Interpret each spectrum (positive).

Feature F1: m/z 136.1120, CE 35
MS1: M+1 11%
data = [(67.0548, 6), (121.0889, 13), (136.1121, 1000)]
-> The ion is C9H14N+. (p = 1.00). Retention time: 14.4 min.
Annotated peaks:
67.0548 = C5H7+ (C4H7N lost)
121.0889 = C8H11N+•
136.1121 = precursor

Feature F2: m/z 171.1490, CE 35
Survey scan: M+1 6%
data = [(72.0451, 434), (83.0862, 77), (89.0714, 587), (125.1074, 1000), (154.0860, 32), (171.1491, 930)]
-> Likely formula C9H18N2O ([M+H]+, ion C9H19N2O+). (p = 0.81). Retention time: 14.6 min.
Annotated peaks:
72.0451 = C3H6NO+ (C6H13N lost)
83.0862 = C6H11+ (C3H8N2O lost)
89.0714 = C3H9N2O+ (C6H10 lost)
125.1074 = C7H13N2+ (C2H6O lost)
171.1491 = precursor

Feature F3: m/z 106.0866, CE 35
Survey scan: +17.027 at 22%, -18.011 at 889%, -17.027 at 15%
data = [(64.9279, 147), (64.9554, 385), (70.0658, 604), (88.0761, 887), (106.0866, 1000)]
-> [M+H]+ of C4H11NO2: Diethanolamine, OCCNCCO. Class: Organonitrogen compounds. (p = 0.96). Retention time: 15.6 min.
Annotated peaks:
70.0658 = C4H8N+ (2 H2O lost)
88.0761 = C4H10NO+ (H2O lost)
106.0866 = precursor
Structure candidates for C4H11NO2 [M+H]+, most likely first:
Diethanolamine, OCCNCCO: 96%
none of these: 4%

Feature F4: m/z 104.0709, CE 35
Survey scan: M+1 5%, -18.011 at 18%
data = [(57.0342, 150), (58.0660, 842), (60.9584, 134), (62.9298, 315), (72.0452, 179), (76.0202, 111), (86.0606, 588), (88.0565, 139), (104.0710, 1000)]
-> Likely formula C4H9NO2 ([M+H]+, ion C4H10NO2+). Class: Carboxylic acids and derivatives. (p = 0.96). Retention time: 15.9 min.
Annotated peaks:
57.0342 = C3H5O+ (CH5NO lost)
58.0660 = C3H8N+ (CH2O2 lost)
72.0452 = C3H6NO+ (CH4O lost)
86.0606 = C4H8NO+ (H2O lost)
104.0710 = precursor
Structure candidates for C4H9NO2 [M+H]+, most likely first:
3-aminoisobutanoic acid, CC(CN)C(=O)O: 45%
none of these: 55%

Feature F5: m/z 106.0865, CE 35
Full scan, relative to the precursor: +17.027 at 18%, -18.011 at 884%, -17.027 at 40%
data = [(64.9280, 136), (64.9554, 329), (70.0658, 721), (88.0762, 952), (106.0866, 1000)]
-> [M+H]+ of C4H11NO2: Diethanolamine, OCCNCCO. (p = 0.96). Retention time: 16.6 min.
Annotated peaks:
70.0658 = C4H8N+ (2 H2O lost)
88.0762 = C4H10NO+ (H2O lost)
106.0866 = precursor
Structure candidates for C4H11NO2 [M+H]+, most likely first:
Diethanolamine, OCCNCCO: 96%
none of these: 4%

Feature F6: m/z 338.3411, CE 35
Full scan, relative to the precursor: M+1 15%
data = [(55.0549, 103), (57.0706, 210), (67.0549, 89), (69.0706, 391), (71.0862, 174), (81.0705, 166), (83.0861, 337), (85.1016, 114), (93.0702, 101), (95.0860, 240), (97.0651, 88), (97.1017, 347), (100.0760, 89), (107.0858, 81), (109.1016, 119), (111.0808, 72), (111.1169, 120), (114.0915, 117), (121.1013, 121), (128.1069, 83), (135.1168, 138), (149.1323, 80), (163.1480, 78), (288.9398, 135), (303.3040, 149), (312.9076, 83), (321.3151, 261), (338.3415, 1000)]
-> FA 22:1 amide, C22H43NO, [M+H]+ (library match). The chain is known only by its carbons and double bonds. Retention time: 17.3 min.
Annotated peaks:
55.0549 = C4H7+
57.0706 = C4H9+
67.0549 = C5H7+
69.0706 = C5H9+
71.0862 = C5H11+
81.0705 = C6H9+
83.0861 = C6H11+
85.1016 = C6H13+
93.0702 = C7H9+
95.0860 = C7H11+
97.0651 = C6H9O+
97.1017 = C7H13+
100.0760 = C5H10NO+
107.0858 = C8H11+
109.1016 = C8H13+
111.0808 = C7H11O+
111.1169 = C8H15+
114.0915 = C6H12NO+
121.1013 = C9H13+
128.1069 = C7H14NO+
135.1168 = C10H15+
149.1323 = C11H17+
163.1480 = C12H19+
321.3151 = C22H41O+ (NH3 lost)
338.3415 = precursor

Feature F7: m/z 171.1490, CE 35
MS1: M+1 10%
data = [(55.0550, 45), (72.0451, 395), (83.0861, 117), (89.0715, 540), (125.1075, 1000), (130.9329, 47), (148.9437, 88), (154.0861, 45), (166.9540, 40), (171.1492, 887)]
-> Likely formula C9H18N2O ([M+H]+, ion C9H19N2O+). (p = 0.80). Retention time: 18.1 min.
Annotated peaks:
55.0550 = C4H7+
72.0451 = C3H6NO+ (C6H13N lost)
83.0861 = C6H11+ (C3H8N2O lost)
89.0715 = C3H9N2O+ (C6H10 lost)
125.1075 = C7H13N2+ (C2H6O lost)
171.1492 = precursor

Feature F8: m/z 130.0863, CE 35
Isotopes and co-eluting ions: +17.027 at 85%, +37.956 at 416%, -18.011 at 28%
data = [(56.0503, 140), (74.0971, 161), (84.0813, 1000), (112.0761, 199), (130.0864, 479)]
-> Likely formula C6H11NO2 ([M+H]+, ion C6H12NO2+). Class: Carboxylic acids and derivatives. (p = 0.97). Retention time: 18.6 min.
Annotated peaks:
56.0503 = C3H6N+ (C3H6O2 lost)
74.0971 = C4H12N+ (C2O2 lost)
84.0813 = C5H10N+ (CH2O2 lost)
112.0761 = C6H10NO+ (H2O lost)
130.0864 = precursor

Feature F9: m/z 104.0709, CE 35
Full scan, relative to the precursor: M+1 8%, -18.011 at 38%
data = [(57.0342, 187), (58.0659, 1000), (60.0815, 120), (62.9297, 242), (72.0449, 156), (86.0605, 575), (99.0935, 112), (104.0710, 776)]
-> Likely formula C4H9NO2 ([M+H]+, ion C4H10NO2+). Class: Carboxylic acids and derivatives. (p = 0.98). Retention time: 18.7 min.
Annotated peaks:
57.0342 = C3H5O+ (CH5NO lost)
58.0659 = C3H8N+ (CH2O2 lost)
60.0815 = C3H10N+ (CO2 lost)
72.0449 = C3H6NO+ (CH4O lost)
86.0605 = C4H8NO+ (H2O lost)
104.0710 = precursor
Structure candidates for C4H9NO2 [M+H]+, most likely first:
3-aminoisobutanoic acid, CC(CN)C(=O)O: 46%
none of these: 54%

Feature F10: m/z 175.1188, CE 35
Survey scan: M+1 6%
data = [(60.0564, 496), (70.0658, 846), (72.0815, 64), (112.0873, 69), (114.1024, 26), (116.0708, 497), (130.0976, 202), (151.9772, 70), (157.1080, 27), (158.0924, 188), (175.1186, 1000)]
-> [M+H]+, C6H14N4O2, C(CCC(N)C(=O)O)NC(=N)N, Arginine [level 2] Stereochemistry is not determined. Belongs to Carboxylic acids and derivatives. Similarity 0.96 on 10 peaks. Retention time: 19.5 min.
Annotated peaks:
70.0658 = C4H8N+
72.0815 = C4H10N+
112.0873 = C5H10N3+ (CH5NO2 lost)
114.1024 = C5H12N3+ (CH3NO2 lost)
116.0708 = C5H10NO2+ from *CCCC(N)C(=O)O
130.0976 = C5H12N3O+ (CH3NO lost)
157.1080 = C6H13N4O+ (H2O lost)
158.0924 = C6H12N3O2+ (NH3 lost)
175.1186 = precursor

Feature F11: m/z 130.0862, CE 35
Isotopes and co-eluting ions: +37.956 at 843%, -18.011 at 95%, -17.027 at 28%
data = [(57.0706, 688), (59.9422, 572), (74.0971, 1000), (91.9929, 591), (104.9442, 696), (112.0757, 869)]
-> The ion is C6H12NO2+. (p = 0.96). Retention time: 20.7 min.
Annotated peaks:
57.0706 = C4H9+ (C2H3NO2 lost)
74.0971 = C4H12N+ (C2O2 lost)
112.0757 = C6H10NO+ (H2O lost)
Structure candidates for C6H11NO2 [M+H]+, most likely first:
Isonipecotic acid, O=C(O)C1CCNCC1: 14%
1-methylpyrrolidine-3-carboxylic acid, CN1CCC(C(=O)O)C1: 3%
none of these: 83%

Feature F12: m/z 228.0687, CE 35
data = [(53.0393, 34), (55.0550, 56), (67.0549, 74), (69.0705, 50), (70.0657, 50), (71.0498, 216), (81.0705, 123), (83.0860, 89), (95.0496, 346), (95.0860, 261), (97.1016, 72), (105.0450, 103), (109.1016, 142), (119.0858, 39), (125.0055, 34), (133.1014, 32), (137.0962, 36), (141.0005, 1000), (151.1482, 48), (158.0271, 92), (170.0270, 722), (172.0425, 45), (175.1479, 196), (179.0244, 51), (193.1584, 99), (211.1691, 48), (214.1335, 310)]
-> Likely formula C10H13NO3S ([M+H]+, ion C10H14NO3S+). Class: Benzene and substituted derivatives. (p = 0.92). Retention time: 20.9 min.
Annotated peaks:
55.0550 = C4H7+
67.0549 = C5H7+
69.0705 = C5H9+
70.0657 = C4H8N+
71.0498 = C4H7O+
81.0705 = C6H9+
83.0860 = C6H11+
95.0496 = C6H7O+
95.0860 = C7H11+
97.1016 = C7H13+
109.1016 = C8H13+
141.0005 = C6H5O2S+ (C4H9NO lost)
158.0271 = C6H8NO2S+ (C4H6O lost)
170.0270 = C7H8NO2S+ (C3H6O lost)
172.0425 = C7H10NO2S+ (C3H4O lost)
Structure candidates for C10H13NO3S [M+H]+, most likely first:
N-(3-oxobutyl)benzenesulfonamide, CC(=O)CCNS(=O)(=O)c1ccccc1: 16%
none of these: 84%

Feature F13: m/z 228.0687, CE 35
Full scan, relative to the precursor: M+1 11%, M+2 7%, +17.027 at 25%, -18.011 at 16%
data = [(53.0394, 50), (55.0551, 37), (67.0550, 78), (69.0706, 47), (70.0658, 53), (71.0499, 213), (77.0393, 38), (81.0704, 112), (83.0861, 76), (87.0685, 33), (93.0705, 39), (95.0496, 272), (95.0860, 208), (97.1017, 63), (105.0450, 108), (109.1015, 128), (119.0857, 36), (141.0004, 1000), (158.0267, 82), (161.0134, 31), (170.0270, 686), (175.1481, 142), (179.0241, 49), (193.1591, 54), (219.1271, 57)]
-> Likely formula C10H13NO3S ([M+H]+, ion C10H14NO3S+). Class: Benzene and substituted derivatives. (p = 0.92). Retention time: 21.8 min.
Annotated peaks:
53.0394 = C4H5+
67.0550 = C5H7+
69.0706 = C5H9+
70.0658 = C4H8N+
71.0499 = C4H7O+
81.0704 = C6H9+
83.0861 = C6H11+
95.0496 = C6H7O+
95.0860 = C7H11+
97.1017 = C7H13+
109.1015 = C8H13+
141.0004 = C6H5O2S+ (C4H9NO lost)
158.0267 = C6H8NO2S+ (C4H6O lost)
170.0270 = C7H8NO2S+ (C3H6O lost)
Structure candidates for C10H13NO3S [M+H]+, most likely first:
N-(3-oxobutyl)benzenesulfonamide, CC(=O)CCNS(=O)(=O)c1ccccc1: 16%
none of these: 84%

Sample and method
Acquired on: Q Exactive
Run details: setting: Puget Sound seawater, 8 m depth, summer; latitude and longitude as deposited: 48.15 N, 123.01 W; method: HILIC positive mode DDA; material: marine particulate matter on filter; time: 0 hours; treatment: unamended control (no labelled homarine)
Study: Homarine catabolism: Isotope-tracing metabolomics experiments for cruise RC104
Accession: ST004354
